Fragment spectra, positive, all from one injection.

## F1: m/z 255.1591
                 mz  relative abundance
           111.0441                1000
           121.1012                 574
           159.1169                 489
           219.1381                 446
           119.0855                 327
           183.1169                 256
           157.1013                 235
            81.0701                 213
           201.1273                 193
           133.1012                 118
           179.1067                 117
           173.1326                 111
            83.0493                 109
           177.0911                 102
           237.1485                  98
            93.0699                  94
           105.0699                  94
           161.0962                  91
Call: Level 3: related to the [M+H]+ ion of 7-methylidene-10-oxo-4-propan-2-ylundec-5-enoic acid, C=C(C=CC(CCC(=O)O)C(C)C)CCC(C)=O, with +O -CH2 (+1.9793 Da). Likely C14H22O4, observed as [M+H]+. The link is tentative. tR 430 s.
Fragment ions: 237.1485 = C14H21O3+ | 219.1381 = C14H19O2+ | 201.1273 = C14H17O+ | 179.1067 = C11H15O2+ | 177.0911 = C11H13O2+ | 173.1326 = C13H17+ | 161.0962 = C11H13O+ | 159.1169 = C12H15+ | 157.1013 = C12H13+ | 133.1012 = C10H13+ | 121.1012 = C9H13+ | 119.0855 = C9H11+ | 111.0441 = C6H7O2+ | 105.0699 = C8H9+ | 93.0699 = C7H9+ | 83.0493 = C5H7O+ | 81.0701 = C6H9+

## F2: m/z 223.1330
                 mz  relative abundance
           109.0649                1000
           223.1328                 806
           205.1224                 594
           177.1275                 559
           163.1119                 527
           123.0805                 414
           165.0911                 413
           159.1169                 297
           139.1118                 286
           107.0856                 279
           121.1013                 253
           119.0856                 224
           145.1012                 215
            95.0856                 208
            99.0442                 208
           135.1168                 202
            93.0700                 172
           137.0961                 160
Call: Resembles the [M+H-H2O]+ spectrum of 2-(6-hydroxy-6-methyloctyl)-2H-furan-5-one (CCC(C)(O)CCCCCC1C=CC(=O)O1, m/z 209.1536); the precursor differs by +O -H2. That gives C13H19O3+. The scaffold is a hypothesis. tR 431 s.
Fragment ions: 223.1328 = precursor | 205.1224 = C13H17O2+ | 177.1275 = C12H17O+ | 163.1119 = C11H15O+ | 145.1012 = C11H13+ | 137.0961 = C9H13O+ | 135.1168 = C10H15+ | 123.0805 = C8H11O+ | 121.1013 = C9H13+ | 119.0856 = C9H11+ | 109.0649 = C7H9O+ | 107.0856 = C8H11+ | 99.0442 = C5H7O2+ | 95.0856 = C7H11+ | 93.0700 = C7H9+

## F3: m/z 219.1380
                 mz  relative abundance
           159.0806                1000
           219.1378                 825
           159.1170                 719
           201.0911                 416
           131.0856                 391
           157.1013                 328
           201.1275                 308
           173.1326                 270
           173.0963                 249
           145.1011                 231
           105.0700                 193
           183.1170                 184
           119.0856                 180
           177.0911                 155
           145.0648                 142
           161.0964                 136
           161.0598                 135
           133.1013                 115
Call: Composition C14H19O2+; not identified further. tR 431 s.
Fragment ions: 219.1378 = precursor | 201.1275 = C14H17O+ | 183.1170 = C14H15+ | 177.0911 = C11H13O2+ | 173.1326 = C13H17+ | 173.0963 = C12H13O+ | 161.0964 = C11H13O+ | 161.0598 = C10H9O2+ | 159.1170 = C12H15+ | 159.0806 = C11H11O+ | 157.1013 = C12H13+ | 145.1011 = C11H13+ | 145.0648 = C10H9O+ | 133.1013 = C10H13+ | 131.0856 = C10H11+ | 119.0856 = C9H11+ | 105.0700 = C8H9+

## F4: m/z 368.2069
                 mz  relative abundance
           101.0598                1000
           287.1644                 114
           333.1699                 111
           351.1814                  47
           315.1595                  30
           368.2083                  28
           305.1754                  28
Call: Composition C19H30NO6+; not identified further. tR 432 s.
Fragment ions: 368.2083 = precursor | 351.1814 = C19H27O6+ | 333.1699 = C19H25O5+ | 287.1644 = C18H23O3+ | 101.0598 = C5H9O2+

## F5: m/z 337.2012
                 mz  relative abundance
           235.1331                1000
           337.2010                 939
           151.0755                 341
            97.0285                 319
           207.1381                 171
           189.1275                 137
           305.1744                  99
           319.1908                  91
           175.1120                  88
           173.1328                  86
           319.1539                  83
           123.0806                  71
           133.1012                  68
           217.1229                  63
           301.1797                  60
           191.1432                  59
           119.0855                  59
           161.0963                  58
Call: Composition C19H29O5+; not identified further. tR 433 s.
Fragment ions: 337.2010 = precursor | 319.1908 = C19H27O4+ | 305.1744 = C18H25O4+ | 301.1797 = C19H25O3+ | 235.1331 = C14H19O3+ | 217.1229 = C14H17O2+ | 207.1381 = C13H19O2+ | 191.1432 = C13H19O+ | 189.1275 = C13H17O+ | 175.1120 = C12H15O+ | 173.1328 = C13H17+ | 161.0963 = C11H13O+ | 151.0755 = C9H11O2+ | 133.1012 = C10H13+ | 123.0806 = C8H11O+ | 119.0855 = C9H11+ | 97.0285 = C5H5O2+

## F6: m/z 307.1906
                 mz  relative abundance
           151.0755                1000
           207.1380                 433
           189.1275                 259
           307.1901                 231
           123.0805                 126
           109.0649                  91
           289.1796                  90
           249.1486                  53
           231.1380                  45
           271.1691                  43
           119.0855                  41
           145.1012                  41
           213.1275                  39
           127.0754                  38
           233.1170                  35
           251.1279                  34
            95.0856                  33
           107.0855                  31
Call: Composition C18H27O4+; not identified further. tR 435 s.
Fragment ions: 307.1901 = precursor | 289.1796 = C18H25O3+ | 271.1691 = C18H23O2+ | 249.1486 = C15H21O3+ | 231.1380 = C15H19O2+ | 207.1380 = C13H19O2+ | 189.1275 = C13H17O+ | 151.0755 = C9H11O2+ | 145.1012 = C11H13+ | 123.0805 = C8H11O+ | 119.0855 = C9H11+ | 109.0649 = C7H9O+

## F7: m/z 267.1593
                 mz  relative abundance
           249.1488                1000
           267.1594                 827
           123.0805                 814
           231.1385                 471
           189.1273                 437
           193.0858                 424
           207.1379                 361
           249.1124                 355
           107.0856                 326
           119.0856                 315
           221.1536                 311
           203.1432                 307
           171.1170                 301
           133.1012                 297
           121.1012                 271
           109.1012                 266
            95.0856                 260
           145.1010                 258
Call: Composition C15H23O4+; not identified further. tR 435 s.
Fragment ions: 267.1594 = precursor | 249.1488 = C15H21O3+ | 231.1385 = C15H19O2+ | 221.1536 = C14H21O2+ | 207.1379 = C13H19O2+ | 203.1432 = C14H19O+ | 193.0858 = C11H13O3+ | 189.1273 = C13H17O+ | 171.1170 = C13H15+ | 145.1010 = C11H13+ | 133.1012 = C10H13+ | 123.0805 = C8H11O+ | 121.1012 = C9H13+ | 119.0856 = C9H11+ | 109.1012 = C8H13+ | 107.0856 = C8H11+ | 95.0856 = C7H11+

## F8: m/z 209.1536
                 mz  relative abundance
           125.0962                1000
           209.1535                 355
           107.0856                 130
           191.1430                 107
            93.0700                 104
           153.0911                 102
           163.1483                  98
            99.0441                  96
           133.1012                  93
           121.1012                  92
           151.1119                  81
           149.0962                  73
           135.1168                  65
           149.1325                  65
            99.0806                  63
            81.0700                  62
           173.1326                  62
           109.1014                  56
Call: Composition C13H21O2+; not identified further. tR 435 s.
Fragment ions: 209.1535 = precursor | 191.1430 = C13H19O+ | 173.1326 = C13H17+ | 163.1483 = C12H19+ | 153.0911 = C9H13O2+ | 151.1119 = C10H15O+ | 149.1325 = C11H17+ | 149.0962 = C10H13O+ | 135.1168 = C10H15+ | 133.1012 = C10H13+ | 125.0962 = C8H13O+ | 121.1012 = C9H13+ | 109.1014 = C8H13+ | 107.0856 = C8H11+ | 99.0806 = C6H11O+ | 99.0441 = C5H7O2+ | 93.0700 = C7H9+ | 81.0700 = C6H9+

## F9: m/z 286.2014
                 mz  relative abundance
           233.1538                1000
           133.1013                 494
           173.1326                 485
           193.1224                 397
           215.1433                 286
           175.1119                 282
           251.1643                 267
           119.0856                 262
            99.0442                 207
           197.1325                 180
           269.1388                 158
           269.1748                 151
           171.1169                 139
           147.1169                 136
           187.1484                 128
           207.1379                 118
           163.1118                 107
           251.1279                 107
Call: Composition C15H28NO4+; not identified further. tR 436 s.
Fragment ions: 269.1748 = C15H25O4+ | 251.1643 = C15H23O3+ | 233.1538 = C15H21O2+ | 215.1433 = C15H19O+ | 207.1379 = C13H19O2+ | 197.1325 = C15H17+ | 193.1224 = C12H17O2+ | 187.1484 = C14H19+ | 175.1119 = C12H15O+ | 173.1326 = C13H17+ | 171.1169 = C13H15+ | 147.1169 = C11H15+ | 133.1013 = C10H13+ | 119.0856 = C9H11+ | 99.0442 = C5H7O2+

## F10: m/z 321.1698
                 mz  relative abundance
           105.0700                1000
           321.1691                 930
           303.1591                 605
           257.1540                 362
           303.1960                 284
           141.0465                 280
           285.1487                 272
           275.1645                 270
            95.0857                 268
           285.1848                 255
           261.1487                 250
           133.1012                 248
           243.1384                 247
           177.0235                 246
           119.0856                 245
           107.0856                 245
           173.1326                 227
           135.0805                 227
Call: Composition C18H25O5+; not identified further. tR 438 s.
Fragment ions: 321.1691 = precursor | 303.1591 = C18H23O4+ | 285.1487 = C18H21O3+ | 275.1645 = C17H23O3+ | 261.1487 = C16H21O3+ | 257.1540 = C17H21O2+ | 243.1384 = C16H19O2+ | 173.1326 = C13H17+ | 135.0805 = C9H11O+ | 133.1012 = C10H13+ | 119.0856 = C9H11+ | 107.0856 = C8H11+ | 105.0700 = C8H9+ | 95.0857 = C7H11+

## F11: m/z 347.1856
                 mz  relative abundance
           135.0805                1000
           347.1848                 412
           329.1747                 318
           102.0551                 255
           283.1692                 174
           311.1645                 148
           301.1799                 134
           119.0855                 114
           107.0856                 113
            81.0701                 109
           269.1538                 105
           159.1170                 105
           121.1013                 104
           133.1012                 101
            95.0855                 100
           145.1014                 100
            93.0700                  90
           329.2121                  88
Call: Composition C20H27O5+; not identified further. tR 438 s.
Fragment ions: 347.1848 = precursor | 329.1747 = C20H25O4+ | 311.1645 = C20H23O3+ | 301.1799 = C19H25O3+ | 283.1692 = C19H23O2+ | 269.1538 = C18H21O2+ | 159.1170 = C12H15+ | 145.1014 = C11H13+ | 135.0805 = C9H11O+ | 133.1012 = C10H13+ | 121.1013 = C9H13+ | 119.0855 = C9H11+ | 107.0856 = C8H11+ | 95.0855 = C7H11+ | 93.0700 = C7H9+ | 81.0701 = C6H9+

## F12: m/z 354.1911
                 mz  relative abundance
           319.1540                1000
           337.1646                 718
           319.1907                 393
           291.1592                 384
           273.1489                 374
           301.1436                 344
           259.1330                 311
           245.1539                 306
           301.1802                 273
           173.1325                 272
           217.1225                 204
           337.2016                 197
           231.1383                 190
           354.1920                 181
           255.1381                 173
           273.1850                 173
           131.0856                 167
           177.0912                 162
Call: Ion C18H28NO6+, likely [M+NH4]+ of C18H24O6; structure open. tR 439 s.
Fragment ions: 354.1920 = precursor | 337.1646 = C18H25O6+ | 319.1540 = C18H23O5+ | 301.1436 = C18H21O4+ | 291.1592 = C17H23O4+ | 273.1489 = C17H21O3+ | 259.1330 = C16H19O3+ | 255.1381 = C17H19O2+ | 245.1539 = C16H21O2+ | 231.1383 = C15H19O2+ | 217.1225 = C14H17O2+ | 177.0912 = C11H13O2+ | 173.1325 = C13H17+ | 131.0856 = C10H11+

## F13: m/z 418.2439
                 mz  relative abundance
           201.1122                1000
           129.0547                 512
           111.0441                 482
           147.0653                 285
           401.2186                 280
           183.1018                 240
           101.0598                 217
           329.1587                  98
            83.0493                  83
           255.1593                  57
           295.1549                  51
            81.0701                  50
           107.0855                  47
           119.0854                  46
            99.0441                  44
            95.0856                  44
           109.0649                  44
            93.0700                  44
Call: Composition C20H36NO8+; not identified further. tR 440 s.
Fragment ions: 255.1593 = C14H23O4+ | 201.1122 = C10H17O4+ | 183.1018 = C10H15O3+ | 147.0653 = C6H11O4+ | 129.0547 = C6H9O3+ | 119.0854 = C9H11+ | 111.0441 = C6H7O2+ | 109.0649 = C7H9O+ | 107.0855 = C8H11+ | 101.0598 = C5H9O2+ | 99.0441 = C5H7O2+ | 95.0856 = C7H11+ | 93.0700 = C7H9+ | 83.0493 = C5H7O+ | 81.0701 = C6H9+

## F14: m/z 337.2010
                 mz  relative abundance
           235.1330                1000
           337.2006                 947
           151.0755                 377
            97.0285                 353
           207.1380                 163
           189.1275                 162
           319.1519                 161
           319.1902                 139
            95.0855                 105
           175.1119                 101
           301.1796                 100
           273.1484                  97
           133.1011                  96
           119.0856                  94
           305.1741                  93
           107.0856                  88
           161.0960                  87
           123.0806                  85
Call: Composition C19H29O5+; not identified further. tR 440 s.
Fragment ions: 337.2006 = precursor | 319.1902 = C19H27O4+ | 305.1741 = C18H25O4+ | 301.1796 = C19H25O3+ | 273.1484 = C17H21O3+ | 235.1330 = C14H19O3+ | 207.1380 = C13H19O2+ | 189.1275 = C13H17O+ | 175.1119 = C12H15O+ | 161.0960 = C11H13O+ | 151.0755 = C9H11O2+ | 133.1011 = C10H13+ | 123.0806 = C8H11O+ | 119.0856 = C9H11+ | 107.0856 = C8H11+ | 97.0285 = C5H5O2+ | 95.0855 = C7H11+

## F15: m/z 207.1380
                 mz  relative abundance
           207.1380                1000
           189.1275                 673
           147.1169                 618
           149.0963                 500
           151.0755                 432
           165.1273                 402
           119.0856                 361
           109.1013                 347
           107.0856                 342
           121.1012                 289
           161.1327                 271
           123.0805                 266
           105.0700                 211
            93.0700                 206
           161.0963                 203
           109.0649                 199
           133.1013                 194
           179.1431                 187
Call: Composition C13H19O2+; not identified further. tR 440 s.
Fragment ions: 207.1380 = precursor | 189.1275 = C13H17O+ | 179.1431 = C12H19O+ | 165.1273 = C11H17O+ | 161.1327 = C12H17+ | 161.0963 = C11H13O+ | 151.0755 = C9H11O2+ | 149.0963 = C10H13O+ | 147.1169 = C11H15+ | 133.1013 = C10H13+ | 123.0805 = C8H11O+ | 121.1012 = C9H13+ | 119.0856 = C9H11+ | 109.1013 = C8H13+ | 109.0649 = C7H9O+ | 107.0856 = C8H11+ | 105.0700 = C8H9+ | 93.0700 = C7H9+

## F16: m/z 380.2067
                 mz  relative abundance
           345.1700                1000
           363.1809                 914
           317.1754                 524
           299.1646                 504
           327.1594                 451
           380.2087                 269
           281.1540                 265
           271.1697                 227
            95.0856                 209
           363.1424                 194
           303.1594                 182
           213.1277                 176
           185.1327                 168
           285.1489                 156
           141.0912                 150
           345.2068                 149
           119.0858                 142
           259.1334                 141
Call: Ion C20H30NO6+, likely [M+NH4]+ of C20H26O6; structure open. tR 441 s.
Fragment ions: 380.2087 = precursor | 363.1809 = C20H27O6+ | 345.1700 = C20H25O5+ | 327.1594 = C20H23O4+ | 317.1754 = C19H25O4+ | 303.1594 = C18H23O4+ | 299.1646 = C19H23O3+ | 285.1489 = C18H21O3+ | 281.1540 = C19H21O2+ | 271.1697 = C18H23O2+ | 259.1334 = C16H19O3+ | 213.1277 = C15H17O+ | 185.1327 = C14H17+ | 141.0912 = C8H13O2+ | 119.0858 = C9H11+ | 95.0856 = C7H11+

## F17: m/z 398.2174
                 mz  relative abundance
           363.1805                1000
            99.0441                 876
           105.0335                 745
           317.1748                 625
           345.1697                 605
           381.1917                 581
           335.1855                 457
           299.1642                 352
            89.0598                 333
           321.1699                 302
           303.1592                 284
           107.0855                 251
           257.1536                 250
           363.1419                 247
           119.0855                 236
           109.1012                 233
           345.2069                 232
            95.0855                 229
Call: Ion C20H32NO7+, likely [M+NH4]+ of C20H28O7; structure open. tR 441 s.
Fragment ions: 381.1917 = C20H29O7+ | 363.1805 = C20H27O6+ | 345.1697 = C20H25O5+ | 335.1855 = C19H27O5+ | 321.1699 = C18H25O5+ | 317.1748 = C19H25O4+ | 303.1592 = C18H23O4+ | 299.1642 = C19H23O3+ | 257.1536 = C17H21O2+ | 119.0855 = C9H11+ | 109.1012 = C8H13+ | 107.0855 = C8H11+ | 105.0335 = C7H5O+ | 99.0441 = C5H7O2+ | 95.0855 = C7H11+ | 89.0598 = C4H9O2+

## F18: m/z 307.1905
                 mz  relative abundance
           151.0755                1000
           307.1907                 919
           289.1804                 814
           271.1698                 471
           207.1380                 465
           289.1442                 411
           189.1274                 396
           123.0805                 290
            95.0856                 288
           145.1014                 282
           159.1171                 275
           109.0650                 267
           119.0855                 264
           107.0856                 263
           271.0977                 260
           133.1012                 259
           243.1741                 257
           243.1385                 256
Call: Composition C18H27O4+; not identified further. tR 441 s.
Fragment ions: 307.1907 = precursor | 289.1804 = C18H25O3+ | 271.1698 = C18H23O2+ | 243.1741 = C17H23O+ | 243.1385 = C16H19O2+ | 207.1380 = C13H19O2+ | 189.1274 = C13H17O+ | 159.1171 = C12H15+ | 151.0755 = C9H11O2+ | 145.1014 = C11H13+ | 133.1012 = C10H13+ | 123.0805 = C8H11O+ | 119.0855 = C9H11+ | 109.0650 = C7H9O+ | 107.0856 = C8H11+ | 95.0856 = C7H11+

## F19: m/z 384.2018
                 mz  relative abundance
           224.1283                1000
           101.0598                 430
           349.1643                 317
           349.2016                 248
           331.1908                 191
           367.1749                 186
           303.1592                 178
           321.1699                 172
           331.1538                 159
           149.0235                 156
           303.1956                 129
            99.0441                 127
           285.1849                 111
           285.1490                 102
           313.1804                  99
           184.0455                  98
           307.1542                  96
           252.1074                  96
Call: Composition C19H30NO7+; not identified further. tR 442 s.
Fragment ions: 367.1749 = C19H27O7+ | 349.1643 = C19H25O6+ | 331.1538 = C19H23O5+ | 321.1699 = C18H25O5+ | 307.1542 = C17H23O5+ | 303.1592 = C18H23O4+ | 285.1490 = C18H21O3+ | 252.1074 = C9H18NO7+ | 224.1283 = C12H18NO3+ | 184.0455 = C4H10NO7+ | 149.0235 = C8H5O3+ | 101.0598 = C5H9O2+ | 99.0441 = C5H7O2+

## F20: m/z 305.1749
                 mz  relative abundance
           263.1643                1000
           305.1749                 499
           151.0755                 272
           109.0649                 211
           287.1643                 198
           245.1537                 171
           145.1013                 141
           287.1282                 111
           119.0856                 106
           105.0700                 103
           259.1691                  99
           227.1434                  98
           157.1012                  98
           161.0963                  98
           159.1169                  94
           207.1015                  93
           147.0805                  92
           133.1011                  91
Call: Composition C18H25O4+; not identified further. tR 443 s.
Fragment ions: 305.1749 = precursor | 287.1643 = C18H23O3+ | 263.1643 = C16H23O3+ | 259.1691 = C17H23O2+ | 245.1537 = C16H21O2+ | 227.1434 = C16H19O+ | 207.1015 = C12H15O3+ | 161.0963 = C11H13O+ | 159.1169 = C12H15+ | 157.1012 = C12H13+ | 151.0755 = C9H11O2+ | 147.0805 = C10H11O+ | 145.1013 = C11H13+ | 133.1011 = C10H13+ | 119.0856 = C9H11+ | 109.0649 = C7H9O+ | 105.0700 = C8H9+

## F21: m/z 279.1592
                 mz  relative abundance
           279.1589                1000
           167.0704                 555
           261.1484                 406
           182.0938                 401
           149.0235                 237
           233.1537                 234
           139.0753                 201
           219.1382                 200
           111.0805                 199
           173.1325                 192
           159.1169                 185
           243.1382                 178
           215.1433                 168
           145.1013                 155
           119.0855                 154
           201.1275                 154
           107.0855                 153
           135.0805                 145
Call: Composition C16H23O4+; not identified further. tR 444 s.
Fragment ions: 279.1589 = precursor | 261.1484 = C16H21O3+ | 243.1382 = C16H19O2+ | 233.1537 = C15H21O2+ | 219.1382 = C14H19O2+ | 215.1433 = C15H19O+ | 201.1275 = C14H17O+ | 182.0938 = C10H14O3+• | 173.1325 = C13H17+ | 167.0704 = C9H11O3+ | 159.1169 = C12H15+ | 149.0235 = C8H5O3+ | 145.1013 = C11H13+ | 139.0753 = C8H11O2+ | 135.0805 = C9H11O+ | 119.0855 = C9H11+ | 111.0805 = C7H11O+ | 107.0855 = C8H11+

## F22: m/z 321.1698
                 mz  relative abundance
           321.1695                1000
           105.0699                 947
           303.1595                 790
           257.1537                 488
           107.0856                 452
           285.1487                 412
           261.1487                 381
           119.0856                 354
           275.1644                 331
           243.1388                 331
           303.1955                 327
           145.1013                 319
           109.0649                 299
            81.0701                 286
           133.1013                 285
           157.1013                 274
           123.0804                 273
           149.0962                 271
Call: Composition C18H25O5+; not identified further. tR 444 s.
Fragment ions: 321.1695 = precursor | 303.1595 = C18H23O4+ | 285.1487 = C18H21O3+ | 275.1644 = C17H23O3+ | 261.1487 = C16H21O3+ | 257.1537 = C17H21O2+ | 243.1388 = C16H19O2+ | 157.1013 = C12H13+ | 149.0962 = C10H13O+ | 145.1013 = C11H13+ | 133.1013 = C10H13+ | 123.0804 = C8H11O+ | 119.0856 = C9H11+ | 109.0649 = C7H9O+ | 107.0856 = C8H11+ | 105.0699 = C8H9+ | 81.0701 = C6H9+

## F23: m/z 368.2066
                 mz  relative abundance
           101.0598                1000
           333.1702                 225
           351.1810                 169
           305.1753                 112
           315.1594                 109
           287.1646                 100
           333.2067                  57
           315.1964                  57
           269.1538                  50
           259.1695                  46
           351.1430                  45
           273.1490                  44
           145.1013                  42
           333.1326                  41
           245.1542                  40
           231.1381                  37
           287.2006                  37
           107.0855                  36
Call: Ion C19H30NO6+, likely [M+NH4]+ of C19H26O6; structure open. tR 444 s.
Fragment ions: 351.1810 = C19H27O6+ | 333.1702 = C19H25O5+ | 315.1594 = C19H23O4+ | 305.1753 = C18H25O4+ | 287.1646 = C18H23O3+ | 273.1490 = C17H21O3+ | 269.1538 = C18H21O2+ | 259.1695 = C17H23O2+ | 145.1013 = C11H13+ | 101.0598 = C5H9O2+

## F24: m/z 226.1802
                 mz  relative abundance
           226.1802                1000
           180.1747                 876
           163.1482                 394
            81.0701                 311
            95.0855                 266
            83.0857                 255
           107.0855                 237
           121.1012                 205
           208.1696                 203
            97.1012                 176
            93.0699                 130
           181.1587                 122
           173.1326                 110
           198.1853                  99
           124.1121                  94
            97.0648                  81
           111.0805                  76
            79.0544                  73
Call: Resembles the [M+H-H2O]+ spectrum of Brassylic acid (O=C(O)CCCCCCCCCCCC(=O)O, m/z 227.1642); the precursor differs by +HN -O. Ion formula C13H24NO2+. Suggests O replaced by NH (such as acid to amide). The formula is firmer than the structure. tR 445 s.
Fragment ions: 226.1802 = precursor | 208.1696 = C13H22NO+ | 181.1587 = C12H21O+ | 180.1747 = C12H22N+ | 173.1326 = C13H17+ | 163.1482 = C12H19+ | 124.1121 = C8H14N+ | 121.1012 = C9H13+ | 111.0805 = C7H11O+ | 107.0855 = C8H11+ | 97.1012 = C7H13+ | 97.0648 = C6H9O+ | 95.0855 = C7H11+ | 93.0699 = C7H9+ | 83.0857 = C6H11+ | 81.0701 = C6H9+ | 79.0544 = C6H7+

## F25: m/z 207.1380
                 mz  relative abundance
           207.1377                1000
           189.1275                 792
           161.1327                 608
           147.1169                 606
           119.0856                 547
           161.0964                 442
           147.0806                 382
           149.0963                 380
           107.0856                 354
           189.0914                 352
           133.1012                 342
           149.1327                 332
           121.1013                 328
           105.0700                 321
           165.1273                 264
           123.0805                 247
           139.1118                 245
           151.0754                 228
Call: Composition C13H19O2+; not identified further. tR 447 s.
Fragment ions: 207.1377 = precursor | 189.1275 = C13H17O+ | 165.1273 = C11H17O+ | 161.1327 = C12H17+ | 161.0964 = C11H13O+ | 151.0754 = C9H11O2+ | 149.1327 = C11H17+ | 149.0963 = C10H13O+ | 147.1169 = C11H15+ | 147.0806 = C10H11O+ | 139.1118 = C9H15O+ | 133.1012 = C10H13+ | 123.0805 = C8H11O+ | 121.1013 = C9H13+ | 119.0856 = C9H11+ | 107.0856 = C8H11+ | 105.0700 = C8H9+

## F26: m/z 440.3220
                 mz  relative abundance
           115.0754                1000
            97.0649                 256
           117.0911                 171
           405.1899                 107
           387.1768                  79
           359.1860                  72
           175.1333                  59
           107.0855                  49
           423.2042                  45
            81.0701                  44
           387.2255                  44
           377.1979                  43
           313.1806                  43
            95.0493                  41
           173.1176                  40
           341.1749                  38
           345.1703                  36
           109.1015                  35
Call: Ion C21H46NO8+, likely [M+NH4]+ of C21H42O8; structure open. Likely class: Organooxygen compounds. tR 448 s.
Fragment ions: 175.1333 = C9H19O3+ | 173.1176 = C9H17O3+ | 117.0911 = C6H13O2+ | 115.0754 = C6H11O2+ | 107.0855 = C8H11+ | 97.0649 = C6H9O+ | 95.0493 = C6H7O+ | 81.0701 = C6H9+

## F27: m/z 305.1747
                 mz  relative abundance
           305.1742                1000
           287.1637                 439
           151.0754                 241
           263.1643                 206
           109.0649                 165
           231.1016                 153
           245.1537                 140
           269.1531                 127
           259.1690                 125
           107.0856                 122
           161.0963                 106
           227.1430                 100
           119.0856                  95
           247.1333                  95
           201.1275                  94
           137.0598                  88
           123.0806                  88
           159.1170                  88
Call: Composition C18H25O4+; not identified further. tR 449 s.
Fragment ions: 305.1742 = precursor | 287.1637 = C18H23O3+ | 269.1531 = C18H21O2+ | 263.1643 = C16H23O3+ | 259.1690 = C17H23O2+ | 247.1333 = C15H19O3+ | 245.1537 = C16H21O2+ | 231.1016 = C14H15O3+ | 227.1430 = C16H19O+ | 201.1275 = C14H17O+ | 161.0963 = C11H13O+ | 159.1170 = C12H15+ | 151.0754 = C9H11O2+ | 137.0598 = C8H9O2+ | 123.0806 = C8H11O+ | 119.0856 = C9H11+ | 109.0649 = C7H9O+ | 107.0856 = C8H11+

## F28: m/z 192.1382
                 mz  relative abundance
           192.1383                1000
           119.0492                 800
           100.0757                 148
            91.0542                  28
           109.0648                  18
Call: DEET, CCN(CC)C(=O)c1cccc(C)c1; C12H17NO, [M+H]+. No standard was run. Likely class: Benzene and substituted derivatives. tR 450 s.
Structure candidates for C12H17NO [M+H]+, most likely first: DEET, CCN(CC)C(=O)c1cccc(C)c1 0.94 | not listed 0.06
Fragment ions: 192.1383 = precursor | 119.0492 = C8H7O+ (*C(=O)c1cccc(C)c1) | 100.0757 = C5H10NO+ (*C(=O)N(CC)CC)

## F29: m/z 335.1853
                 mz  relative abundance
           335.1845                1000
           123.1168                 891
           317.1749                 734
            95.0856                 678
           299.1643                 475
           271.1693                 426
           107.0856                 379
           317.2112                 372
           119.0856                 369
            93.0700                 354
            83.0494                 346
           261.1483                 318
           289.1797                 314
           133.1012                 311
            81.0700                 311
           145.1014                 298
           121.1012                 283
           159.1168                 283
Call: Composition C19H27O5+; not identified further. tR 450 s.
Fragment ions: 335.1845 = precursor | 317.1749 = C19H25O4+ | 299.1643 = C19H23O3+ | 289.1797 = C18H25O3+ | 271.1693 = C18H23O2+ | 261.1483 = C16H21O3+ | 159.1168 = C12H15+ | 145.1014 = C11H13+ | 133.1012 = C10H13+ | 123.1168 = C9H15+ | 121.1012 = C9H13+ | 119.0856 = C9H11+ | 107.0856 = C8H11+ | 95.0856 = C7H11+ | 93.0700 = C7H9+ | 83.0494 = C5H7O+ | 81.0700 = C6H9+

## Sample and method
Source given for the study: environmental samples
Acquired on: Q Exactive
Study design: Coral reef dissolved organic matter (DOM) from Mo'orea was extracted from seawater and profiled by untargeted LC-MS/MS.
Material: seawater DOM (PPL extract)
Method: Q Exactive LC-MS/MS, PPL extract
Setting: coral reef, Mo'orea
Project: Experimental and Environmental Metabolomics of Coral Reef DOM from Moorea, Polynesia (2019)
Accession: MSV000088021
